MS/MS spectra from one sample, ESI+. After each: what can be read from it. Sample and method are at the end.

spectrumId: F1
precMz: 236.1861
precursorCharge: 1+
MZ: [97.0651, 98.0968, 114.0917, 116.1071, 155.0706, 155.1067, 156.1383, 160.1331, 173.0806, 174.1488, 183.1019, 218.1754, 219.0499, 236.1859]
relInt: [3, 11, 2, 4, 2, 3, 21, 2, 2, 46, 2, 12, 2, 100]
ann: ["C6H9O+ (C5H17NO3 lost)", "C6H12N+ (C5H14O4 lost)", "C6H12NO+ (C5H14O3 lost)", "C6H14NO+ (C5H12O3 lost)", null, "C9H15O2+ (C2H11NO2 lost)", "C9H18NO+ (C2H8O3 lost)", "C8H18NO2+ (C3H8O2 lost)", null, "C9H20NO2+ (C2H6O2 lost)", null, "C11H24NO3+ (H2O lost)", null, "C11H26NO4+ precursor"]
Call: C11H26NO4+; most likely C11H25NO4 as [M+H]+. No structure assigned. tR 96 s.
Possible structures for C11H25NO4 [M+H]+ (probability): CC(O)CN(CC(C)O)CC(C)OCCO, p=29%; none of these, p=71%

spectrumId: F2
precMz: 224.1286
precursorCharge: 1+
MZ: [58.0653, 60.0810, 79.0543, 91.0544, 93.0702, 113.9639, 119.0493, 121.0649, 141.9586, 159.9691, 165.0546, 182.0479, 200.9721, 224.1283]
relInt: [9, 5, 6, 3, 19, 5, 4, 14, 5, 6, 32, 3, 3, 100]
ann: ["C3H8N+ (C9H10O3 lost)", "C3H10N+ (C9H8O3 lost)", "C6H7+ (C6H11NO3 lost)", "C7H7+ (C5H11NO3 lost)", "C7H9+ (C5H9NO3 lost)", null, "C8H7O+ (C4H11NO2 lost)", "C8H9O+ (C4H9NO2 lost)", null, null, "C9H9O3+ (C3H9N lost)", null, null, "C12H18NO3+ precursor"]
Call: Ion formula C12H18NO3+; adduct and structure open. tR 96 s.

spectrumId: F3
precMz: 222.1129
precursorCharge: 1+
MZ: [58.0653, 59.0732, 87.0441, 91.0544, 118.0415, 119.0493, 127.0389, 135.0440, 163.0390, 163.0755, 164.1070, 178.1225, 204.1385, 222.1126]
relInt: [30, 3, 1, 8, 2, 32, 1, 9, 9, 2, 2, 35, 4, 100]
ann: ["C3H8N+ (C9H8O3 lost)", null, "C4H7O2+ (C8H9NO lost)", "C7H7+ (C5H9NO3 lost)", null, "C8H7O+ (C4H9NO2 lost)", null, "C8H7O2+ (C4H9NO lost)", "C9H7O3+ (C3H9N lost)", "C10H11O2+ (C2H5NO lost)", "C10H14NO+ (C2H2O2 lost)", "C11H16NO+ (CO2 lost)", null, "C12H16NO3+ precursor"]
Call: Ion formula C12H16NO3+; adduct and structure open. tR 99 s.
Possible structures for C12H16NO3 [M]+ (probability): C[N+](C)(C)CC(=O)c1ccc(C(=O)O)cc1 (in silico), p=9%; C[N+](C)(C)C(C(=O)O)C(=O)c1ccccc1 (in silico), p=7%; none of these, p=84%

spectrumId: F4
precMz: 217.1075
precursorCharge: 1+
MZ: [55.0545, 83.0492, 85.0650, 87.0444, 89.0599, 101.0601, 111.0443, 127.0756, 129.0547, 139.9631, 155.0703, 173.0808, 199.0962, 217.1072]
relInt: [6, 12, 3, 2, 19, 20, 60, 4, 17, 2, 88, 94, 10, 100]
ann: ["C4H7+ (C6H10O5 lost)", "C5H7O+ (C5H10O4 lost)", null, null, "C4H9O2+ (C6H8O3 lost)", "C5H9O2+ (C5H8O3 lost)", "C6H7O2+ (C4H10O3 lost)", null, "C6H9O3+ (C4H8O2 lost)", null, "C8H11O3+ (C2H6O2 lost)", "C8H13O4+ (C2H4O lost)", "C10H15O4+ (H2O lost)", "C10H17O5+ precursor"]
Call: Ion formula C10H17O5+; adduct and structure open. tR 97 s.

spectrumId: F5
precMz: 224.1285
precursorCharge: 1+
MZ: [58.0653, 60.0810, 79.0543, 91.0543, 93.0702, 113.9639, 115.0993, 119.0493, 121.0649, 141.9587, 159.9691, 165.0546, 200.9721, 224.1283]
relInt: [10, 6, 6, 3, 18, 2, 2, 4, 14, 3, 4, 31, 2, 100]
ann: ["C3H8N+ (C9H10O3 lost)", "C3H10N+ (C9H8O3 lost)", "C6H7+ (C6H11NO3 lost)", "C7H7+ (C5H11NO3 lost)", "C7H9+ (C5H9NO3 lost)", null, null, "C8H7O+ (C4H11NO2 lost)", "C8H9O+ (C4H9NO2 lost)", null, null, "C9H9O3+ (C3H9N lost)", null, "C12H18NO3+ precursor"]
Call: Ion formula C12H18NO3+; adduct and structure open. tR 102 s.

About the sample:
Organism listed for the study: Cyanobacteria
MS platform: Q Exactive
Study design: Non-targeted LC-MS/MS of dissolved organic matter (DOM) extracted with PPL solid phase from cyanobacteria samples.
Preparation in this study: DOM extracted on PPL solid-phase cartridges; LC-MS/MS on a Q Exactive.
Material: dissolved organic matter PPL extract
Extract: PPL solid phase extraction
Study: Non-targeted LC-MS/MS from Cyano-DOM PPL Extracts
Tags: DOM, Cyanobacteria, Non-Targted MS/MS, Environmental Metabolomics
